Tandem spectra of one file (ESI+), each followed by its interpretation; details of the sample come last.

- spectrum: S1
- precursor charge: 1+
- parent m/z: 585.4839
97.0989 <0.01>
101.0838 <0.01>
110.0995 <0.01>
151.1126 <0.01>
154.1274 <0.01>
158.9524 <0.01>
164.1515 <0.01>
168.1408 <0.01>
175.1461 <0.01>
246.2224 <0.01>
249.2495 <0.01>
259.1371 <0.02>
269.2151 <0.01>
275.2061 <0.01>
281.2445 <0.04> "C16H34NaO2+"
282.2622 <0.01>
283.2526 <0.01>
284.2978 <0.01>
303.2282 <0.14> "C18H32NaO2+"
304.2229 <0.01>
305.2415 <0.04>
306.2230 <0.01>
306.2523 <0.01>
307.2482 <0.01>
309.2747 <0.02> "C18H38NaO2+"
386.3373 <0.01>
583.4606 <0.01>
585.4838 <1.00> "C36H66NaO4+ precursor"
//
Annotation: Ion formula C36H66NaO4+; adduct and structure open. Retention 12.9 min.

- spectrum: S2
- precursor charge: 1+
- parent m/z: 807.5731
357.2768 <0.25>
358.2797 <0.13>
359.2851 <0.03>
415.2794 <1.00> "C24H40NaO4+"
416.2835 <0.31>
417.2880 <0.03>
431.2435 <0.02>
433.2897 <0.43>
434.2940 <0.10>
449.2540 <0.05> "C25H37O7+"
450.2529 <0.03>
805.5283 <0.04>
//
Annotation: Ion formula C48H80NaO8+; adduct and structure open. Retention 6.2 min.

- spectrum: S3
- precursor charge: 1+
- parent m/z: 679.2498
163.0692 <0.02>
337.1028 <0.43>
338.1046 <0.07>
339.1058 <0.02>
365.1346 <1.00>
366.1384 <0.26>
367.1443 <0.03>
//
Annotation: Formula only (level 4): ion C25H48N2O15PS+; adduct uncertain. Retention 0.6 min.

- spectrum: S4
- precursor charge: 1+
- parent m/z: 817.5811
337.2498 <0.04>
355.2607 <1.00> "C24H35O2+"
356.2646 <0.25>
357.2690 <0.03>
373.2713 <0.91> "C24H37O3+"
374.2749 <0.23>
375.2775 <0.03>
391.2818 <0.04>
817.5818 <0.03> "C48H81O10+ precursor"
//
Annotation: Ion formula C48H81O10+; adduct and structure open. Retention 5.4 min.

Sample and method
Source: Homo sapiens
Acquired on: maXis
Study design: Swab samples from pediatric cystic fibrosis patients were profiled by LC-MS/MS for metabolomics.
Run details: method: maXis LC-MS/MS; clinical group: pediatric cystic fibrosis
Project: Pediatric CF samples
Accession: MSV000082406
